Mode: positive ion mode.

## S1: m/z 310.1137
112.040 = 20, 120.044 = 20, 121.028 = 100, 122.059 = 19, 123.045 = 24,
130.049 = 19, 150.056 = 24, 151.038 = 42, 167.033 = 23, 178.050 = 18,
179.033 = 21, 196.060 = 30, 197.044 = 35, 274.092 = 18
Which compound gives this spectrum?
Likely formula C11H19NO9 ([M+H]+, ion C11H20NO9+). Class: Organooxygen compounds. Elutes at 19 s.
Chance of each structure for C11H19NO9 [M+H]+: 30% N-acetylneuraminate, CC(=O)NC1C(O)CC(O)(C(=O)O)OC1C(O)C(O)CO; 10% Aceneuramic acid, CC(=O)NC(C(O)CC(=O)C(=O)O)C(O)C(O)C(O)CO; 4% CC(=O)NC1C(O)CC(O)(C(=O)O)OC(C(O)CO)C1O; 4% CC(=O)NC1C(O)CC2(OC1C(O)C(O)CO)OC2(O)O; 4% CC(=O)NC(C(O)C(O)CO)C1OC(O)(C(=O)O)CC1O; 48% not listed
Peak formulas, by exact mass: 274.092 C11H16NO7+ (2 H2O lost); 197.044 C9H9O5+ (C2H11NO4 lost); 196.060 C9H10NO4+ (C2H10O5 lost); 179.033 C9H7O4+ (C2H13NO5 lost); 178.050 C9H8NO3+ (C2H12O6 lost); 167.033 C8H7O4+ (C3H13NO5 lost); 151.038 C8H7O3+ (C3H13NO6 lost); 130.049 C5H8NO3+ (C6H12O6 lost); 123.045 C7H7O2+ (C4H13NO7 lost); 122.059 C7H8NO+ (C4H12O8 lost); 121.028 C7H5O2+ (C4H15NO7 lost); 120.044 C7H6NO+ (C4H14O8 lost); 112.040 C5H6NO2+ (C6H14O7 lost)

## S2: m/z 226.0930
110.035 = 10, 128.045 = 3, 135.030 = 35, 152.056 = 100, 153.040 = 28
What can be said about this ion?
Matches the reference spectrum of Acyclovir. Formula C8H11N5O3, ion [M+H]+, structure Nc1nc2c(ncn2COCCO)c(=O)[nH]1. Class: Organoheterocyclic compounds / Imidazopyrimidines. Elutes at 22 s.
Peak formulas, by exact mass: 153.040 C5H5N4O2+ (C3H7NO lost); 152.056 C5H6N5O+ protonated guanine; 135.030 C5H3N4O+ (C3H9NO2 lost); 128.045 C4H6N3O2+ (C4H6N2O lost); 110.035 C4H4N3O+ (C4H8N2O2 lost)

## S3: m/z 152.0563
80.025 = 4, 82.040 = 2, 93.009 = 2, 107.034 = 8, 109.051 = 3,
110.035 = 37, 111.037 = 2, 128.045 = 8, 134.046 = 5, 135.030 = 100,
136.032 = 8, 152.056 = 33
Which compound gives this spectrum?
Level 2: guanine | C5H5N5O | [M+H]+ | Nc1nc(=O)c2[nH]cnc2[nH]1 The spectrum does not separate it from Isoguanine (Nc1nc(=O)[nH]c2nc[nH]c12). Belongs to Imidazopyrimidines. Possibly an in-source product of S2. Elutes at 22 s.
Peak formulas, by exact mass: 152.056 C5H6N5O+ precursor; 135.030 C5H3N4O+ (NH3 lost); 134.046 C5H4N5+ (H2O lost); 110.035 C4H4N3O+ (CH2N2 lost); 109.051 C4H5N4+ (HNCO lost)

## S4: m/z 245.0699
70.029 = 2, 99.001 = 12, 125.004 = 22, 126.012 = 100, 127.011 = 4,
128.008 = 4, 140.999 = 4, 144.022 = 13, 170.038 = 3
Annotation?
Likely formula C8H12N4O3S ([M+H]+, ion C8H13N4O3S+). Elutes at 23 s.
Chance of each structure for C8H12N4O3S [M+H]+: 27% CON=C(C(=O)NCCO)c1csc(N)n1; 73% not listed
Peak formulas, by exact mass: 144.022 C4H6N3OS+ (C4H7NO2 lost); 126.012 C4H4N3S+ (C4H9NO3 lost); 99.001 C3H3N2S+ (C5H10N2O3 lost)

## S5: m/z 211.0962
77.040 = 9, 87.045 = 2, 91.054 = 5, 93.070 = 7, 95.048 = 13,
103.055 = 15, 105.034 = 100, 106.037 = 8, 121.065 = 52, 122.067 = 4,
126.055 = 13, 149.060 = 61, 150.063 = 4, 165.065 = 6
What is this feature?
Likely formula C11H14O4 ([M+H]+, ion C11H15O4+). Elutes at 27 s.
Chance of each structure for C11H14O4 [M+H]+: 26% 2-(2-Hydroxyethoxy)ethyl benzoate, O=C(OCCOCCO)c1ccccc1; 74% not listed
Peak formulas, by exact mass: 149.060 C9H9O2+ (C2H6O2 lost); 121.065 C8H9O+ (C3H6O3 lost); 105.034 C7H5O+ (C4H10O3 lost); 103.055 C8H7+ (C3H8O4 lost); 95.048 C6H7O+ (C5H8O3 lost); 93.070 C7H9+ (C4H6O4 lost); 91.054 C7H7+ (C4H8O4 lost); 77.040 C6H5+ (C5H10O4 lost)

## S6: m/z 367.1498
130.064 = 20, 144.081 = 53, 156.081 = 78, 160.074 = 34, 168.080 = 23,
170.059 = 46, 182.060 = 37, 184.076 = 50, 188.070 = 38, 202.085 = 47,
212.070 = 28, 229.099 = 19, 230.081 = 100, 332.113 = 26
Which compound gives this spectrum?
[M+H]+ of C17H22N2O7. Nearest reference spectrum 1-beta-D-Glucopyranosyl-L-tryptophan, NC(Cc1cn(C2OC(CO)C(O)C(O)C2O)c2ccccc12)C(=O)O; the fit is partial, so an isomer is as likely. Compound class: Nucleoside and nucleotide analogues. Elutes at 28 s.
Peak formulas, by exact mass: 332.113 C17H18NO6+ (H2O + NH3 lost); 230.081 C13H12NO3+ (C4H11NO4 lost); 202.085 C12H12NO2+ (C5H11NO5 lost); 188.070 C11H10NO2+ (C6H13NO5 lost); 184.076 C12H10NO+ (C5H13NO6 lost); 182.060 C12H8NO+ (C5H15NO6 lost); 170.059 C11H8NO+ (C6H15NO6 lost); 168.080 C12H10N+ (C5H13NO7 lost); 160.074 C10H10NO+; 156.081 C11H10N+; 144.081 C10H10N+; 130.064 C9H8N+

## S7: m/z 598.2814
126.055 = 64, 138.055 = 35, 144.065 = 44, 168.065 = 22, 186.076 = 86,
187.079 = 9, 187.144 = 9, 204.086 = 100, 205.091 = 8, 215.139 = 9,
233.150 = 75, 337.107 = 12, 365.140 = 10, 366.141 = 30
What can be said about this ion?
Likely formula C24H43N3O14 ([M+H]+, ion C24H44N3O14+). Class: Organooxygen compounds. Elutes at 38 s.
Chance of each structure for C24H43N3O14 [M+H]+: 8% CCC(C)C(NC(=O)C(N)C(C)OC1OC(CO)C(O)C(OC2OC(CO)C(O)C(O)C2O)C1NC(C)=O)C(=O)O (in silico); 4% CC(=O)NC1C(OC(C)C(N)C(=O)NC(CC(C)C)C(=O)O)OC(CO)C(O)C1OC1OC(CO)C(O)C(O)C1O (in silico); 88% not listed
Peak formulas, by exact mass: 366.141 C14H24NO10+; 365.140 C10H25N2O12+; 337.107 C8H21N2O12+; 233.150 C10H21N2O4+; 215.139 C10H19N2O3+; 204.086 C8H14NO5+; 187.144 C9H19N2O2+; 186.076 C8H12NO4+; 168.065 C8H10NO3+; 144.065 C6H10NO3+; 138.055 C7H8NO2+; 126.055 C6H8NO2+

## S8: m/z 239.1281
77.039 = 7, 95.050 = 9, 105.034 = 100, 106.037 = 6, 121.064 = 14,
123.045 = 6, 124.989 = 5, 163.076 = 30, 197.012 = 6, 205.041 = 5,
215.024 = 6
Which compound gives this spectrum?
Likely formula C13H18O4 ([M+H]+, ion C13H19O4+). Class: Benzene and substituted derivatives. Elutes at 47 s.
Peak formulas, by exact mass: 163.076 C10H11O2+ (C3H8O2 lost); 123.045 C7H7O2+ (C6H12O2 lost); 121.064 C8H9O+ (C5H10O3 lost); 105.034 C7H5O+ (C6H14O3 lost); 95.050 C6H7O+ (C7H12O3 lost); 77.039 C6H5+ (C7H14O4 lost)

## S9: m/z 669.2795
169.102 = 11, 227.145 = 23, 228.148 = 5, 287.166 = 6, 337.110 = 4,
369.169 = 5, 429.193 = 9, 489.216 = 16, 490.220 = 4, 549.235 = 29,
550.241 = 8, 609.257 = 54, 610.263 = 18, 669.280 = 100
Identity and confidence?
Formula C36H39F3N2O7 ([M+H]+), rings plus double bonds: 17. No structure assigned. Elutes at 318 s.
Peak formulas, by exact mass: 669.280 C36H40F3N2O7+ precursor; 609.257 C34H36F3N2O5+ (C2H4O2 lost); 489.216 C30H28F3N2O+ (C6H12O6 lost)

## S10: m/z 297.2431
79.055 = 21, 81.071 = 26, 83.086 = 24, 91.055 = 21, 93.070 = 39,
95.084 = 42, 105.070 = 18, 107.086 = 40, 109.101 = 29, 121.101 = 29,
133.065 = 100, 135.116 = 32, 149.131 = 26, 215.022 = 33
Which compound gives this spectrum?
Composition C18H33O3+; not identified further. Elutes at 331 s.
Peak formulas, by exact mass: 149.131 C11H17+ (C7H16O3 lost); 135.116 C10H15+ (C8H18O3 lost); 133.065 C9H9O+ (C9H24O2 lost); 121.101 C9H13+ (C9H20O3 lost); 109.101 C8H13+ (C10H20O3 lost); 107.086 C8H11+ (C10H22O3 lost); 105.070 C8H9+ (C10H24O3 lost); 95.084 C7H11+; 93.070 C7H9+; 91.055 C7H7+; 83.086 C6H11+; 81.071 C6H9+; 79.055 C6H7+

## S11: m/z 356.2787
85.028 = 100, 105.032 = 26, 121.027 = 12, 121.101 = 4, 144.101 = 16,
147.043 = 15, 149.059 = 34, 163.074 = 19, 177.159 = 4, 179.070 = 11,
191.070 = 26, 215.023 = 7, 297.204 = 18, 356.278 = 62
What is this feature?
Lipid: CAR 13:1 (C20H37NO4, [M+H]+). Elutes at 339 s.
Peak formulas, by exact mass: 356.278 C20H38NO4+ precursor; 297.204 C17H29O4+ (C3H9N lost); 179.070 C10H11O3+ (C10H27NO lost); 149.059 C9H9O2+; 147.043 C9H7O2+; 144.101 C7H14NO2+; 121.101 C9H13+; 121.027 C7H5O2+; 105.032 C7H5O+; 85.028 C4H5O2+

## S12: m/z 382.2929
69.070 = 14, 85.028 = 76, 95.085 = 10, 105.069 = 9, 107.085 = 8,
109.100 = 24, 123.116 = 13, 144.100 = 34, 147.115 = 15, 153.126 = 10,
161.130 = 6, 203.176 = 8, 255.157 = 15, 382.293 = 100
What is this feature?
Composition C22H40NO4+; not identified further. Elutes at 344 s.
Peak formulas, by exact mass: 382.293 C22H40NO4+ precursor; 255.157 C14H23O4+ (C8H17N lost); 153.126 C10H17O+; 123.116 C9H15+; 109.100 C8H13+; 107.085 C8H11+; 105.069 C8H9+; 95.085 C7H11+; 85.028 C4H5O2+; 69.070 C5H9+

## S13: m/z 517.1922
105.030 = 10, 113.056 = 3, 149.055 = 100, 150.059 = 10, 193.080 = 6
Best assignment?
Formula only (level 4): ion C23H24F3N8O3+; adduct uncertain. Elutes at 387 s.
Peak formulas, by exact mass: 105.030 C2H5N2O3+

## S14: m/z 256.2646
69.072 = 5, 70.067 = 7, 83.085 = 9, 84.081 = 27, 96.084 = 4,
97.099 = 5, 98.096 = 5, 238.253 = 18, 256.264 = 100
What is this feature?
Likely formula C16H33NO ([M+H]+, ion C16H34NO+). Elutes at 524 s.
Peak formulas, by exact mass: 256.264 C16H34NO+ precursor; 238.253 C16H32N+ (H2O lost); 98.096 C6H12N+ (C10H22O lost); 84.081 C5H10N+ (C11H24O lost); 83.085 C6H11+ (C10H23NO lost)

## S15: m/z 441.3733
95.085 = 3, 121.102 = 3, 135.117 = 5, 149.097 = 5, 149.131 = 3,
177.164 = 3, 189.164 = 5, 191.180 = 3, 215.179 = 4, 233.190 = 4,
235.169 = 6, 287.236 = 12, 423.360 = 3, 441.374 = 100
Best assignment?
Level 3: C30H48O2 | [M+H]+ | 11-oxo-alpha-amyrin or isomer | CC1CCC2(C)CCC3(C)C(=CC(=O)C4C5(C)CCC(O)C(C)(C)C5CCC43C)C2C1C. (Lipids and lipid-like molecules / Prenol lipids). Elutes at 537 s.
Peak formulas, by exact mass: 441.374 C30H49O2+ precursor; 423.360 C30H47O+ (H2O lost); 287.236 C20H31O+ (C10H18O lost); 235.169 C15H23O2+; 233.190 C16H25O+; 215.179 C16H23+; 191.180 C14H23+; 189.164 C14H21+; 177.164 C13H21+; 149.131 C11H17+; 149.097 C10H13O+; 135.117 C10H15+; 121.102 C9H13+; 95.085 C7H11+

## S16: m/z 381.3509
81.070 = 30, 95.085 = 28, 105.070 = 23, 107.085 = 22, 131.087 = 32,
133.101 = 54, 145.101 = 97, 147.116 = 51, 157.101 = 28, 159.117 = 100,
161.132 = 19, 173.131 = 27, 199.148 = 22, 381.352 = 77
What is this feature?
Composition C28H45+; not identified further. Class: Steroids and steroid derivatives. Elutes at 539 s.
Peak formulas, by exact mass: 381.352 C28H45+ precursor; 199.148 C15H19+ (C13H26 lost); 161.132 C12H17+; 159.117 C12H15+; 157.101 C12H13+; 147.116 C11H15+; 145.101 C11H13+; 133.101 C10H13+; 131.087 C10H11+; 107.085 C8H11+; 105.070 C8H9+; 95.085 C7H11+; 81.070 C6H9+

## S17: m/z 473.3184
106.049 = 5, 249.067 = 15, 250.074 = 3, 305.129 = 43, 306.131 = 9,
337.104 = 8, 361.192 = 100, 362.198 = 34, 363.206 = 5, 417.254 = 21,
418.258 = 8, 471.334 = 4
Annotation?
Likely formula C29H45O3P ([M+H]+, ion C29H46O3P+). Class: Benzene and substituted derivatives. Elutes at 559 s.
Chance of each structure for C29H45O3P [M+H]+: 25% CC(C)(C)c1ccc(OP(C)(=O)Oc2ccc(C(C)(C)C)cc2C(C)(C)C)c(C(C)(C)C)c1; 14% bis(2,4-ditert-butylphenyl) methyl phosphite, COP(Oc1ccc(C(C)(C)C)cc1C(C)(C)C)Oc1ccc(C(C)(C)C)cc1C(C)(C)C; 11% Cc1cc(C(C)(C)C)c(OP(O)Oc2ccc(C(C)(C)C)cc2C(C)(C)C)c(C(C)(C)C)c1; 50% not listed
Peak formulas, by exact mass: 417.254 C25H38O3P+ (C4H8 lost); 363.206 C21H32O3P+ (C8H14 lost); 361.192 C21H30O3P+ (C8H16 lost); 305.129 C17H22O3P+ (C12H24 lost); 249.067 C13H14O3P+

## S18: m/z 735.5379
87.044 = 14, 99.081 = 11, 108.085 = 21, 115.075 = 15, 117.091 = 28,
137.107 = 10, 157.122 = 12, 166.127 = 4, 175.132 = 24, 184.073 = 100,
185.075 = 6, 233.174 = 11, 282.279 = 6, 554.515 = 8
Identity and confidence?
Composition C42H76N2O6P+; not identified further. Elutes at 568 s.
Peak formulas, by exact mass: 282.279 C18H36NO+; 184.073 C5H15NO4P+; 175.132 C9H19O3+; 157.122 C9H17O2+; 137.107 C8H13N2+; 117.091 C6H13O2+; 115.075 C6H11O2+; 99.081 C6H11O+; 87.044 C4H7O2+

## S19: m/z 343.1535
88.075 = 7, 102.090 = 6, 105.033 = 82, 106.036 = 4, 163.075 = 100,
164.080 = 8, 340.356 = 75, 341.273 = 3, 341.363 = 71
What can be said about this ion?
Di(propylene glycol) dibenzoate, CC(COCC(C)OC(=O)c1ccccc1)OC(=O)c1ccccc1 or a close isomer (C20H22O5, [M+H]+). Class: Benzene and substituted derivatives. Elutes at 585 s.
Chance of each structure for C20H22O5 [M+H]+: 49% Di(propylene glycol) dibenzoate, CC(COCC(C)OC(=O)c1ccccc1)OC(=O)c1ccccc1; 14% 2-(2-benzoyloxypropoxy)propyl benzoate, CC(COC(=O)c1ccccc1)OCC(C)OC(=O)c1ccccc1; 7% 2-(1-benzoyloxypropan-2-yloxy)propyl benzoate, CC(COC(=O)c1ccccc1)OC(C)COC(=O)c1ccccc1; 6% 3-(3-benzoyloxypropoxy)propyl benzoate, O=C(OCCCOCCCOC(=O)c1ccccc1)c1ccccc1; 24% not listed
Peak formulas, by exact mass: 163.075 C10H11O2+ (C10H12O3 lost); 105.033 C7H5O+

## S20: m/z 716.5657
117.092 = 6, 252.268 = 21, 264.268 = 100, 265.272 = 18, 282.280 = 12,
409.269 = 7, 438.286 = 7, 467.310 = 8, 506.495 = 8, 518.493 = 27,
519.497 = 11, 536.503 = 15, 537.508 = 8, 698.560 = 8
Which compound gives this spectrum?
Likely formula C40H77NO9 ([M+H]+, ion C40H78NO9+). Class: Sphingolipids. Elutes at 586 s.
Peak formulas, by exact mass: 698.560 C40H76NO8+ (H2O lost); 536.503 C34H66NO3+ (C6H12O6 lost); 518.493 C34H64NO2+ (C6H14O7 lost); 506.495 C33H64NO2+; 282.280 C18H36NO+; 264.268 C18H34N+; 252.268 C17H34N+; 117.092 C6H13O2+

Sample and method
Organism: Homo sapiens
MS platform: maXis
Preparation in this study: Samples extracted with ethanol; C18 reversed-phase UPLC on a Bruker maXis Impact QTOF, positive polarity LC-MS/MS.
Sample metadata: material: feces; clinical group: healthy late preterm infant; method: C18 RP-UPLC maXis Impact positive mode
Keywords: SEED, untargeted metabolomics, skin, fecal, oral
